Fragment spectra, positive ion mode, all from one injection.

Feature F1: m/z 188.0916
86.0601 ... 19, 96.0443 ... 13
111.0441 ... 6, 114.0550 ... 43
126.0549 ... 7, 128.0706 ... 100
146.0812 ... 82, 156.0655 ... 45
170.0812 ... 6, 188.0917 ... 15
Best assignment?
The ion is C8H14NO4+. Class: Organooxygen compounds. Confidence 1.00. Retention 1.6 min.
Peak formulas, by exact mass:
  86.0601: C4H8NO+
  96.0443: C5H6NO+
  111.0441: C6H7O2+
  114.0550: C5H8NO2+
  126.0549: C6H8NO2+
  128.0706: C6H10NO2+
  146.0812: C6H12NO3+
  156.0655: C7H10NO3+
  170.0812: C8H12NO3+
  188.0917: precursor

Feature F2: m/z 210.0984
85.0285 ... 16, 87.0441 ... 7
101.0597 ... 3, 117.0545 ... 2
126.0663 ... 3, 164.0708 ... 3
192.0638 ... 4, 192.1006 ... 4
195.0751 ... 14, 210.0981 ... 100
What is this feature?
C8H12N5O2+; most likely C8H11N5O2 as [M+H]+. No structure assigned. Confidence 0.96. Retention 1.6 min.
Peak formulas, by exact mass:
  85.0285: C4H5O2+
  87.0441: C4H7O2+
  101.0597: C5H9O2+
  126.0663: C5H8N3O+
  192.0638: C8H8N4O2+•
  195.0751: C7H9N5O2+•
  210.0981: precursor

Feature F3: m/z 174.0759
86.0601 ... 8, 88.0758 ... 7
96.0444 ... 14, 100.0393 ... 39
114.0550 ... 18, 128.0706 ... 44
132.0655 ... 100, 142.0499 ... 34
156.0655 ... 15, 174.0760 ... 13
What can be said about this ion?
The ion is C7H12NO4+. Class: Carboxylic acids and derivatives. Confidence 1.00. Retention 1.5 min.
Peak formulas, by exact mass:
  86.0601: C4H8NO+
  88.0758: C4H10NO+
  96.0444: C5H6NO+
  100.0393: C4H6NO2+
  114.0550: C5H8NO2+
  128.0706: C6H10NO2+
  132.0655: C5H10NO3+
  142.0499: C6H8NO3+
  156.0655: C7H10NO3+
  174.0760: precursor

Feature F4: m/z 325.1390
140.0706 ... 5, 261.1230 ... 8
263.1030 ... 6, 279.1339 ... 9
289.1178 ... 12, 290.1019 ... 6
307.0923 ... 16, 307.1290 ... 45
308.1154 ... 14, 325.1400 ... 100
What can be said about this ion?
The ion is C15H21N2O6+. Confidence 0.99. Retention 1.7 min.
Peak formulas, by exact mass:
  140.0706: C7H10NO2+
  261.1230: C14H17N2O3+
  263.1030: C13H15N2O4+
  279.1339: C14H19N2O4+
  289.1178: C15H17N2O4+
  290.1019: C15H16NO5+
  307.1290: C15H19N2O5+
  325.1400: precursor

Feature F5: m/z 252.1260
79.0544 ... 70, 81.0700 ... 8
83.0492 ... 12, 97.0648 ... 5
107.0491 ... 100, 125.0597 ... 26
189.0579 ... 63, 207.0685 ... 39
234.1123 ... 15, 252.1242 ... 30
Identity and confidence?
Ion C10H22NO4S+; neutral C10H21NO4S, RDBE 1; structure open. Retention 1.4 min.
Peak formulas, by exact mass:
  79.0544: C6H7+
  81.0700: C6H9+
  83.0492: C5H7O+
  97.0648: C6H9O+
  107.0491: C7H7O+
  125.0597: C7H9O2+
  189.0579: C8H13O3S+
  207.0685: C8H15O4S+
  252.1242: precursor

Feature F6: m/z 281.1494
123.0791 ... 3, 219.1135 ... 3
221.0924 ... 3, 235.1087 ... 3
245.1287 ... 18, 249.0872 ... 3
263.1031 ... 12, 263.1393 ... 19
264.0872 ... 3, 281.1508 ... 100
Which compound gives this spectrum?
The ion is C14H21N2O4+. Confidence 0.95. Retention 1.7 min.
Peak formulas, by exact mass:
  219.1135: C12H15N2O2+
  221.0924: C11H13N2O3+
  245.1287: C14H17N2O2+
  263.1393: C14H19N2O3+
  281.1508: precursor

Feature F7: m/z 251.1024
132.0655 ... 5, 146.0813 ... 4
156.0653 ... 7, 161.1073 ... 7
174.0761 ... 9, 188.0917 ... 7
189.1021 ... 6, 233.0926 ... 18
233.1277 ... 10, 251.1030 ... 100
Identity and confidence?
The ion is C12H15N2O4+. Confidence 0.99. Retention 1.6 min.
Peak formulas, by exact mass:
  132.0655: C5H10NO3+
  146.0813: C6H12NO3+
  156.0653: C7H10NO3+
  161.1073: C10H13N2+
  174.0761: C7H12NO4+
  189.1021: C11H13N2O+
  233.0926: C12H13N2O3+
  251.1030: precursor

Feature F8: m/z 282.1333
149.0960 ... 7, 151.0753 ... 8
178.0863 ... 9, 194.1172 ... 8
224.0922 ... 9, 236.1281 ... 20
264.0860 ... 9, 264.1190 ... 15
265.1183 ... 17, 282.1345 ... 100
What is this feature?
C14H20NO5+; most likely C14H19NO5 as [M+H]+. No structure assigned. Confidence 0.91. Retention 1.5 min.
Peak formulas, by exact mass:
  149.0960: C10H13O+
  151.0753: C9H11O2+
  178.0863: C10H12NO2+
  194.1172: C11H16NO2+
  224.0922: C11H14NO4+
  236.1281: C13H18NO3+
  282.1345: precursor
Possible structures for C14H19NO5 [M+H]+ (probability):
  CC(=O)CC(C)NC(Cc1ccc(O)c(O)c1)C(=O)O: 0.15
  something else: 0.85

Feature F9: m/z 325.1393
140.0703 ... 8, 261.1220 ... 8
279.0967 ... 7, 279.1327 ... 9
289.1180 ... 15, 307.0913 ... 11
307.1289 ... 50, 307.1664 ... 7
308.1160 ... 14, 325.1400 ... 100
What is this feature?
The ion is C15H21N2O6+. Confidence 0.99. Retention 1.7 min.
Peak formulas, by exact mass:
  140.0703: C7H10NO2+
  279.0967: C13H15N2O5+
  289.1180: C15H17N2O4+
  307.1289: C15H19N2O5+
  325.1400: precursor

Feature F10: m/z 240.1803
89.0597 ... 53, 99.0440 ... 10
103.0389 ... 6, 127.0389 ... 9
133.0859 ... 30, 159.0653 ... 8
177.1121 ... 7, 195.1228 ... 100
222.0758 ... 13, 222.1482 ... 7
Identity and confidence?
C10H26NO5+; most likely C10H22O5 as [M+NH4]+. No structure assigned. Class: Organooxygen compounds. Confidence 0.91. Retention 1.6 min.
Peak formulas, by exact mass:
  89.0597: C4H9O2+
  99.0440: C5H7O2+
  103.0389: C4H7O3+
  177.1121: C8H17O4+
  195.1228: C8H19O5+
Possible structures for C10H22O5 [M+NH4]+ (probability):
  3,6,9,12-Tetraoxatetradecan-1-ol, CCOCCOCCOCCOCCO: 0.43
  something else: 0.57

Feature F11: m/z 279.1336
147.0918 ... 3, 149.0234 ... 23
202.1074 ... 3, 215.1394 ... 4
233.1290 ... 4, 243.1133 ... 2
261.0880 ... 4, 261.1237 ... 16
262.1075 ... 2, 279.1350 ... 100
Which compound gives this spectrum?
The ion is C14H19N2O4+. Confidence 0.94. Retention 1.7 min.
Peak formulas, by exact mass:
  147.0918: C9H11N2+
  149.0234: C8H5O3+
  202.1074: C9H16NO4+
  233.1290: C13H17N2O2+
  243.1133: C14H15N2O2+
  261.1237: C14H17N2O3+
  262.1075: C14H16NO4+
  279.1350: precursor

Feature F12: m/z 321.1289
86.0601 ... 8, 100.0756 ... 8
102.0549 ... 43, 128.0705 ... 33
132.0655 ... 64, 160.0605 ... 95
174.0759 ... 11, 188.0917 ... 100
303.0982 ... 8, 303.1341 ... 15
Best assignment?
C12H21N2O8+; most likely C12H20N2O8 as [M+H]+. No structure assigned. Class: Carboxylic acids and derivatives. Confidence 0.99. Retention 1.7 min.
Peak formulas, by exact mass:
  86.0601: C4H8NO+
  100.0756: C5H10NO+
  102.0549: C4H8NO2+
  128.0705: C6H10NO2+
  132.0655: C5H10NO3+
  160.0605: C6H10NO4+
  174.0759: C7H12NO4+
  188.0917: C8H14NO4+

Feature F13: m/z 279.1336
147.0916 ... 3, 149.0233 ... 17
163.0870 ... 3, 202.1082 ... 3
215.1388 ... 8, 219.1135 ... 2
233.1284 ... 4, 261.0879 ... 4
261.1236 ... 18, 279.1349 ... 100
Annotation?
The ion is C14H19N2O4+. Confidence 0.94. Retention 1.9 min.
Peak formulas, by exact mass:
  147.0916: C9H11N2+
  149.0233: C8H5O3+
  163.0870: C9H11N2O+
  202.1082: C9H16NO4+
  219.1135: C12H15N2O2+
  233.1284: C13H17N2O2+
  261.1236: C14H17N2O3+
  279.1349: precursor

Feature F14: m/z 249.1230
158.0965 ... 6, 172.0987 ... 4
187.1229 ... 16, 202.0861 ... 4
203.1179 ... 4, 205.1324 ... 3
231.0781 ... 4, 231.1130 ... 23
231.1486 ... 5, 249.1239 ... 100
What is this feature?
The ion is C13H17N2O3+. Confidence 0.99. Retention 1.6 min.
Peak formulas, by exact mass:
  158.0965: C11H12N+
  172.0987: C11H12N2+•
  187.1229: C12H15N2+
  202.0861: C12H12NO2+
  203.1179: C12H15N2O+
  231.1130: C13H15N2O2+
  249.1239: precursor

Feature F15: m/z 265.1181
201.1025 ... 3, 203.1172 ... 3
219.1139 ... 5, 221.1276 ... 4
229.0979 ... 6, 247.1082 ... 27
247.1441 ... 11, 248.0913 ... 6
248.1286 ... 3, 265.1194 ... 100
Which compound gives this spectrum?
The ion is C13H17N2O4+. Confidence 1.00. Retention 1.9 min.
Peak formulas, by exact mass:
  201.1025: C12H13N2O+
  203.1172: C12H15N2O+
  221.1276: C12H17N2O2+
  229.0979: C13H13N2O2+
  247.1082: C13H15N2O3+
  248.0913: C13H14NO4+
  265.1194: precursor

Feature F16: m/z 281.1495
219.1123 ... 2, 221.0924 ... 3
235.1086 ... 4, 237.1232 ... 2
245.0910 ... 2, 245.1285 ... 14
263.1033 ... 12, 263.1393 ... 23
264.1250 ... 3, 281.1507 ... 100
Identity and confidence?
The ion is C14H21N2O4+. Confidence 0.95. Retention 1.6 min.
Peak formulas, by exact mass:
  219.1123: C12H15N2O2+
  221.0924: C11H13N2O3+
  235.1086: C12H15N2O3+
  237.1232: C12H17N2O3+
  245.1285: C14H17N2O2+
  263.1393: C14H19N2O3+
  281.1507: precursor

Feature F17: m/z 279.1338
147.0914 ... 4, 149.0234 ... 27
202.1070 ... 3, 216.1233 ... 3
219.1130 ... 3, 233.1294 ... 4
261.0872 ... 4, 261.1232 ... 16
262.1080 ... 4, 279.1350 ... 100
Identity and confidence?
The ion is C14H19N2O4+. Confidence 0.94. Retention 1.5 min.
Peak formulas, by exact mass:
  147.0914: C9H11N2+
  149.0234: C8H5O3+
  202.1070: C9H16NO4+
  219.1130: C12H15N2O2+
  233.1294: C13H17N2O2+
  261.1232: C14H17N2O3+
  262.1080: C14H16NO4+
  279.1350: precursor

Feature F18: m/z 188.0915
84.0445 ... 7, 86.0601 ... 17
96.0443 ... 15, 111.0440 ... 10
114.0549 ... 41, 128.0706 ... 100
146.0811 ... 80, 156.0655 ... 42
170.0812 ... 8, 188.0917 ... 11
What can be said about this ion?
The ion is C8H14NO4+. Class: Organooxygen compounds. Confidence 1.00. Retention 1.5 min.
Peak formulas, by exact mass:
  84.0445: C4H6NO+
  86.0601: C4H8NO+
  96.0443: C5H6NO+
  111.0440: C6H7O2+
  114.0549: C5H8NO2+
  128.0706: C6H10NO2+
  146.0811: C6H12NO3+
  156.0655: C7H10NO3+
  170.0812: C8H12NO3+
  188.0917: precursor

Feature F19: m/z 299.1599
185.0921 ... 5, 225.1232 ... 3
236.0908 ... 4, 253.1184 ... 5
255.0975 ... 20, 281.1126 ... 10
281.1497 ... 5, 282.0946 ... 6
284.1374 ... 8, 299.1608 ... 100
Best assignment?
The ion is C14H23N2O5+. Confidence 0.91. Retention 1.7 min.
Peak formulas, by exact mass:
  185.0921: C8H13N2O3+
  225.1232: C11H17N2O3+
  236.0908: C12H14NO4+
  253.1184: C12H17N2O4+
  255.0975: C11H15N2O5+
  281.1497: C14H21N2O4+
  284.1374: C13H20N2O5+•
  299.1608: precursor

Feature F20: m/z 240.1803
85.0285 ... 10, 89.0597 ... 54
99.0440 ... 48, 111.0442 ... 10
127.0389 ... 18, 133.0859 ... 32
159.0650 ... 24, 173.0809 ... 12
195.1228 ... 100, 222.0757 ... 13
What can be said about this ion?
C10H26NO5+; most likely C10H22O5 as [M+NH4]+. No structure assigned. Confidence 0.91. Retention 1.5 min.
Peak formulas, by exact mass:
  85.0285: C4H5O2+
  89.0597: C4H9O2+
  99.0440: C5H7O2+
  111.0442: C6H7O2+
  195.1228: C8H19O5+

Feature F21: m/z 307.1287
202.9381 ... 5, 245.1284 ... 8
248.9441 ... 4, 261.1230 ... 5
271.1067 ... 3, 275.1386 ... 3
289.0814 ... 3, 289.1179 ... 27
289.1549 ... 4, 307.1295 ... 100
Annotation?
The ion is C15H19N2O5+. Confidence 1.00. Retention 1.6 min.
Peak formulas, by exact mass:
  245.1284: C14H17N2O2+
  261.1230: C14H17N2O3+
  271.1067: C15H15N2O3+
  289.1179: C15H17N2O4+
  307.1295: precursor

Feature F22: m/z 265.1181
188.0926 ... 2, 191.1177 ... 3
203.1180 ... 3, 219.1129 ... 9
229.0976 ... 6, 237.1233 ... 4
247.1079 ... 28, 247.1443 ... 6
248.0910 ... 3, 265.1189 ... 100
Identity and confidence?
The ion is C13H17N2O4+. Confidence 1.00. Retention 1.7 min.
Peak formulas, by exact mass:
  188.0926: C8H14NO4+
  191.1177: C11H15N2O+
  203.1180: C12H15N2O+
  219.1129: C12H15N2O2+
  229.0976: C13H13N2O2+
  237.1233: C12H17N2O3+
  247.1079: C13H15N2O3+
  248.0910: C13H14NO4+
  265.1189: precursor

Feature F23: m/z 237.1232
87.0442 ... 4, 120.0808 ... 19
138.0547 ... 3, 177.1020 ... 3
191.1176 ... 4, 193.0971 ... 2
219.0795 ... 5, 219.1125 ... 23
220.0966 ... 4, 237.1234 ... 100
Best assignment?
The ion is C12H17N2O3+. Confidence 1.00. Retention 1.8 min.
Peak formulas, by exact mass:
  87.0442: C4H7O2+
  120.0808: C8H10N+
  138.0547: C7H8NO2+
  177.1020: C10H13N2O+
  191.1176: C11H15N2O+
  193.0971: C10H13N2O2+
  219.1125: C12H15N2O2+
  220.0966: C12H14NO3+
  237.1234: precursor

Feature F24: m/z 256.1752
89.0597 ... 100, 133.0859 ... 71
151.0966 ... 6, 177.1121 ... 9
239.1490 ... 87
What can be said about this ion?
C10H22O6, seen as [M+NH4]+; assigned to pentaethylene glycol, OCCOCCOCCOCCOCCO. Class: Organooxygen compounds. Confidence 0.91. Retention 1.8 min.
Peak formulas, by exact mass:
  89.0597: C4H9O2+
  133.0859: C6H13O3+
  151.0966: C6H15O4+
  177.1121: C8H17O4+
  239.1490: C10H23O6+
Possible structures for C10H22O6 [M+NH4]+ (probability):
  pentaethylene glycol, OCCOCCOCCOCCOCCO: 0.91
  something else: 0.09

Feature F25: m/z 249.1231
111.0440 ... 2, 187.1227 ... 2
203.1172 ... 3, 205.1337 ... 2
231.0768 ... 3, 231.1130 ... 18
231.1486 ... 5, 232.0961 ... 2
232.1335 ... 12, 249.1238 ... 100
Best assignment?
The ion is C13H17N2O3+. Confidence 0.92. Retention 1.7 min.
Peak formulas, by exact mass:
  111.0440: C6H7O2+
  187.1227: C12H15N2+
  203.1172: C12H15N2O+
  205.1337: C12H17N2O+
  231.1130: C13H15N2O2+
  232.0961: C13H14NO3+
  249.1238: precursor

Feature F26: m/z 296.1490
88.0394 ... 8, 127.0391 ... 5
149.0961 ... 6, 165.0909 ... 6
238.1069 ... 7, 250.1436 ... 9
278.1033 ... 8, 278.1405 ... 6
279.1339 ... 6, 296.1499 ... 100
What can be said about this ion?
C15H22NO5+; most likely C15H21NO5 as [M+H]+. No structure assigned. Confidence 0.95. Retention 1.8 min.
Peak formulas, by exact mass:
  88.0394: C3H6NO2+
  127.0391: C6H7O3+
  149.0961: C10H13O+
  165.0909: C10H13O2+
  238.1069: C12H16NO4+
  250.1436: C14H20NO3+
  296.1499: precursor

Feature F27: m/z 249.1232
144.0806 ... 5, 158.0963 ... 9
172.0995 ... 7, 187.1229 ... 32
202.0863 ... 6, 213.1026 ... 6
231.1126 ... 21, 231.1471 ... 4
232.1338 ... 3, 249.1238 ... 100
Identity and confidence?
The ion is C13H17N2O3+. Confidence 1.00. Retention 1.7 min.
Peak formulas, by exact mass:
  144.0806: C10H10N+
  158.0963: C11H12N+
  172.0995: C11H12N2+•
  187.1229: C12H15N2+
  202.0863: C12H12NO2+
  213.1026: C13H13N2O+
  231.1126: C13H15N2O2+
  249.1238: precursor

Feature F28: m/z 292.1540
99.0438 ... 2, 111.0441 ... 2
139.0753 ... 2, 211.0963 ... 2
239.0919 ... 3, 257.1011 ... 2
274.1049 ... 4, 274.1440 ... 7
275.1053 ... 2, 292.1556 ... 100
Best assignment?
The ion is C16H22NO4+. Confidence 0.95. Retention 1.8 min.
Peak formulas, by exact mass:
  99.0438: C5H7O2+
  111.0441: C6H7O2+
  139.0753: C8H11O2+
  211.0963: C11H15O4+
  274.1440: C16H20NO3+
  292.1556: precursor

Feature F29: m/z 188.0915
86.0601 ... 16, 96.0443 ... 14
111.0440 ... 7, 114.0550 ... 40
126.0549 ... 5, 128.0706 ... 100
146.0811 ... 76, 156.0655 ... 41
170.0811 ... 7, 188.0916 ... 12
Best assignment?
The ion is C8H14NO4+. Class: Organooxygen compounds. Confidence 1.00. Retention 1.5 min.
Peak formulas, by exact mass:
  86.0601: C4H8NO+
  96.0443: C5H6NO+
  111.0440: C6H7O2+
  114.0550: C5H8NO2+
  126.0549: C6H8NO2+
  128.0706: C6H10NO2+
  146.0811: C6H12NO3+
  156.0655: C7H10NO3+
  170.0811: C8H12NO3+
  188.0916: precursor

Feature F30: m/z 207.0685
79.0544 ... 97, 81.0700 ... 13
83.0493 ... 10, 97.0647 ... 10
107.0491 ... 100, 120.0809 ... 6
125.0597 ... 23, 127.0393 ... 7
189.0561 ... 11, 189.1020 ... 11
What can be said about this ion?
Tentative composition C8H15O4S+. Confidence 0.74. Retention 1.5 min.
Peak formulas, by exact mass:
  79.0544: C6H7+
  81.0700: C6H9+
  83.0493: C5H7O+
  97.0647: C6H9O+
  107.0491: C7H7O+
  125.0597: C7H9O2+
  127.0393: C6H7O3+

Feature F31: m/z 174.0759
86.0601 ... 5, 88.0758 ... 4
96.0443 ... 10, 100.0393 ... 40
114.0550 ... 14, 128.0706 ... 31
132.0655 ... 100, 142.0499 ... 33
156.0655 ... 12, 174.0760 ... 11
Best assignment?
C7H12NO4+; most likely C7H11NO4 as [M+H]+. No structure assigned. Confidence 0.99. Retention 1.6 min.
Peak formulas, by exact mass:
  86.0601: C4H8NO+
  88.0758: C4H10NO+
  96.0443: C5H6NO+
  100.0393: C4H6NO2+
  114.0550: C5H8NO2+
  128.0706: C6H10NO2+
  132.0655: C5H10NO3+
  142.0499: C6H8NO3+
  156.0655: C7H10NO3+
  174.0760: precursor

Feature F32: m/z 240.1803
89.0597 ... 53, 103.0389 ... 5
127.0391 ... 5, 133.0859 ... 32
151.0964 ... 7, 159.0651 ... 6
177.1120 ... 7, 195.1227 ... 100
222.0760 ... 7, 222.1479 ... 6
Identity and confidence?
C10H26NO5+; most likely C10H22O5 as [M+NH4]+. No structure assigned. Class: Organooxygen compounds. Confidence 0.92. Retention 1.7 min.
Peak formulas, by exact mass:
  89.0597: C4H9O2+
  103.0389: C4H7O3+
  151.0964: C6H15O4+
  177.1120: C8H17O4+
  195.1227: C8H19O5+
Possible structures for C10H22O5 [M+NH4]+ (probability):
  3,6,9,12-Tetraoxatetradecan-1-ol, CCOCCOCCOCCOCCO: 0.43
  something else: 0.57

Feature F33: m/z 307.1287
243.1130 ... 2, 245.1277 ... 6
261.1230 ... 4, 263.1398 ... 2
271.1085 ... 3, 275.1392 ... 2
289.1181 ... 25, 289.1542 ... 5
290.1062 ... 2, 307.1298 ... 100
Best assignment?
The ion is C15H19N2O5+. Confidence 1.00. Retention 1.7 min.
Peak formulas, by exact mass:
  243.1130: C14H15N2O2+
  245.1277: C14H17N2O2+
  261.1230: C14H17N2O3+
  263.1398: C14H19N2O3+
  271.1085: C15H15N2O3+
  289.1181: C15H17N2O4+
  307.1298: precursor

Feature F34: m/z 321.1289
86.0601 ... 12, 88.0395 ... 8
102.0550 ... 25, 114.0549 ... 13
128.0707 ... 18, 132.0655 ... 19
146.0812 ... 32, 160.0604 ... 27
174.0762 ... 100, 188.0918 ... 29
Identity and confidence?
C12H21N2O8+; most likely C12H20N2O8 as [M+H]+. No structure assigned. Class: Carboxylic acids and derivatives. Confidence 0.97. Retention 1.6 min.
Peak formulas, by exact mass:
  86.0601: C4H8NO+
  88.0395: C3H6NO2+
  102.0550: C4H8NO2+
  114.0549: C5H8NO2+
  128.0707: C6H10NO2+
  132.0655: C5H10NO3+
  146.0812: C6H12NO3+
  160.0604: C6H10NO4+
  174.0762: C7H12NO4+
  188.0918: C8H14NO4+
Possible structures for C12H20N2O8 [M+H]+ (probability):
  COC(=O)CN(CCN(CC(=O)O)CC(=O)OC)CC(=O)O: 0.15
  CC(C(=O)O)N(CCN(CC(=O)O)C(C)C(=O)O)CC(=O)O: 0.07
  O=C(O)CCN(CCN(CCC(=O)O)CC(=O)O)CC(=O)O: 0.04
  something else: 0.74

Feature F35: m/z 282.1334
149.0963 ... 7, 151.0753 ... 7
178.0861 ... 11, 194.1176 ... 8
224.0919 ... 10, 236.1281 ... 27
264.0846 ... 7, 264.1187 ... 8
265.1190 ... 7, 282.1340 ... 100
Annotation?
C14H20NO5+; most likely C14H19NO5 as [M+H]+. No structure assigned. Confidence 0.92. Retention 1.8 min.
Peak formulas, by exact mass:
  149.0963: C10H13O+
  151.0753: C9H11O2+
  178.0861: C10H12NO2+
  194.1176: C11H16NO2+
  224.0919: C11H14NO4+
  236.1281: C13H18NO3+
  282.1340: precursor
Possible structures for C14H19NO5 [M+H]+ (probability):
  CC(=O)C=CC=C(C)C1CNC(C(=O)O)C1CC(=O)O (in silico): 0.22
  something else: 0.78

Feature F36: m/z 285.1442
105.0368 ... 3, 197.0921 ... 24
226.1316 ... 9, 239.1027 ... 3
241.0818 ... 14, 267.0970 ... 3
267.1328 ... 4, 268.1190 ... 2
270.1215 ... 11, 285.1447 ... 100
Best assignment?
The ion is C13H21N2O5+. Class: Carboxylic acids and derivatives. Confidence 0.99. Retention 1.5 min.
Peak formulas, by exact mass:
  197.0921: C9H13N2O3+
  226.1316: C11H18N2O3+•
  239.1027: C11H15N2O4+
  241.0818: C10H13N2O5+
  270.1215: C12H18N2O5+•
  285.1447: precursor

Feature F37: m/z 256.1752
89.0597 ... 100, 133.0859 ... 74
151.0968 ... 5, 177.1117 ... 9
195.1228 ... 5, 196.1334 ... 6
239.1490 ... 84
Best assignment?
C10H22O6, seen as [M+NH4]+; assigned to pentaethylene glycol, OCCOCCOCCOCCOCCO. Class: Organooxygen compounds. Confidence 0.90. Retention 1.8 min.
Peak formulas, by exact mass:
  89.0597: C4H9O2+
  133.0859: C6H13O3+
  151.0968: C6H15O4+
  177.1117: C8H17O4+
  195.1228: C8H19O5+
  239.1490: C10H23O6+
Possible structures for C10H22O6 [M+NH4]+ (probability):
  pentaethylene glycol, OCCOCCOCCOCCOCCO: 0.90
  something else: 0.10

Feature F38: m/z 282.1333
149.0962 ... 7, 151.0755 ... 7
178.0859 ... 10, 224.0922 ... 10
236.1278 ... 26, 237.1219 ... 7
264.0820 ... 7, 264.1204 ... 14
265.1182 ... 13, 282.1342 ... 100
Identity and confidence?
C14H20NO5+; most likely C14H19NO5 as [M+H]+. No structure assigned. Confidence 0.93. Retention 1.7 min.
Peak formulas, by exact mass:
  149.0962: C10H13O+
  151.0755: C9H11O2+
  178.0859: C10H12NO2+
  224.0922: C11H14NO4+
  236.1278: C13H18NO3+
  282.1342: precursor

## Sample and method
Source given for the study: Ocean Environmental Samples
Instrument: Q Exactive
Method: Q Exactive LC-MS
Dataset: 220420 PlumesBlooms EnvMetabOrbi
Keywords: Ocean
Accession: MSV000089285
